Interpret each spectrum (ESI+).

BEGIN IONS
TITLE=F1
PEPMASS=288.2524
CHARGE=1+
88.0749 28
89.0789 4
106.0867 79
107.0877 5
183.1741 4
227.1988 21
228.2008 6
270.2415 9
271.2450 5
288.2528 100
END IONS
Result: [M+H]+ of C16H33NO3: Lauryl diethanolamide, CCCCCCCCCCCC(=O)N(CCO)CCO, or an isomer much like it. Class: Fatty Acyls. Estimated probability 0.95. Eluted at 5.4 min.
Peak assignments: 288.2528: C16H34NO3+ (precursor); 270.2415: C16H32NO2+ (H2O lost); 227.1988: C14H27O2+ (C2H7NO lost); 183.1741: C12H23O+; 106.0867: C4H12NO2+; 88.0749: C4H10NO+
Candidates for C16H33NO3 [M+H]+, with the chance of each: Lauryl diethanolamide, CCCCCCCCCCCC(=O)N(CCO)CCO 0.15; something else 0.85

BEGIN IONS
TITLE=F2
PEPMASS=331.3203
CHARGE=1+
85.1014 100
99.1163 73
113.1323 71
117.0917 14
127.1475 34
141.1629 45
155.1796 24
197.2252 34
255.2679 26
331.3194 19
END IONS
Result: Composition C20H43O3+; not identified further. Another ion of the same compound would help confirm this. Estimated probability 0.90. Eluted at 8.2 min.
Peak assignments: 331.3194: C20H43O3+ (precursor); 255.2679: C17H35O+ (C3H8O2 lost); 197.2252: C14H29+; 155.1796: C11H23+; 141.1629: C10H21+; 127.1475: C9H19+; 117.0917: C6H13O2+; 113.1323: C8H17+; 99.1163: C7H15+; 85.1014: C6H13+

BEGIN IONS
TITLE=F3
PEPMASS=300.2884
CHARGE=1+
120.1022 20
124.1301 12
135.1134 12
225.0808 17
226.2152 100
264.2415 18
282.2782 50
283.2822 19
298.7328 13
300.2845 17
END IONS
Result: Composition C18H38NO2+; not identified further. Estimated probability 0.98. Eluted at 5.7 min.
Peak assignments: 282.2782: C18H36NO+ (H2O lost); 226.2152: C14H28NO+ (C4H10O lost); 120.1022: C5H14NO2+

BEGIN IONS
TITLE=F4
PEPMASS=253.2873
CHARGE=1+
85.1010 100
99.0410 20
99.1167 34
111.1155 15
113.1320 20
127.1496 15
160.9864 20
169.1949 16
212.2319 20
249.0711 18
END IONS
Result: Composition C18H37+; not identified further. Estimated probability 0.91. Eluted at 8.8 min.
Peak assignments: 169.1949: C12H25+ (C6H12 lost); 113.1320: C8H17+; 111.1155: C8H15+; 99.1167: C7H15+; 85.1010: C6H13+

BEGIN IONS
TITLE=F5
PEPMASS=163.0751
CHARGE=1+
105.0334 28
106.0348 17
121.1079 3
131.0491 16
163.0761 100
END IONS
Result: Composition C10H11O2+; not identified further. Estimated probability 0.99. Eluted at 6.3 min.
Peak assignments: 163.0761: C10H11O2+ (precursor); 131.0491: C9H7O+ (CH4O lost); 105.0334: C7H5O+ (C3H6O lost)

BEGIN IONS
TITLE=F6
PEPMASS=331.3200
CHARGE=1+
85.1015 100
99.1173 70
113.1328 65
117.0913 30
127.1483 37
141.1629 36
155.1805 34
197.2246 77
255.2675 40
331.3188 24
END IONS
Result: Composition C20H43O3+; not identified further. Another ion of the same compound would help confirm this. Estimated probability 0.90. Eluted at 8.3 min.
Peak assignments: 331.3188: C20H43O3+ (precursor); 255.2675: C17H35O+ (C3H8O2 lost); 197.2246: C14H29+; 141.1629: C10H21+; 127.1483: C9H19+; 117.0913: C6H13O2+; 113.1328: C8H17+; 99.1173: C7H15+; 85.1015: C6H13+

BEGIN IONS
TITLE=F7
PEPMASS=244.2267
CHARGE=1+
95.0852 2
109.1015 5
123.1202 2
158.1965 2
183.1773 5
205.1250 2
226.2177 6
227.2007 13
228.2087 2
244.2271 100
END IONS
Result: Composition C14H30NO2+; not identified further. Estimated probability 1.00. Eluted at 5.5 min.
Peak assignments: 244.2271: C14H30NO2+ (precursor); 227.2007: C14H27O2+ (NH3 lost); 109.1015: C8H13+; 95.0852: C7H11+

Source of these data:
Organism: Homo sapiens
Acquired on: maXis
Preparation in this study: Moist swabs (50% ethanol) extracted in ethanol-water 1:1; reverse phase C18 LC, positive electrospray on a maXis Impact HD QTOF; amitriptyline as internal standard.
Study design: Forensic study of skin chemistry from swabs of volunteers' hands (fingers and palm) and of their personal objects such as phones, keys and wallets. Samples come from many healthy volunteers, analysed by LC-MS/MS.
Extract: ethanol-water (1:1)
Clinical group: healthy
Method: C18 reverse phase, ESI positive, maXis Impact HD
Material: skin swab, index finger
Dataset: Forensic study, swabs of hands and objects, 80 volunteers.
Tags: Forensic, Objects, Human habitat, Hands, Skin, Swab
Accession: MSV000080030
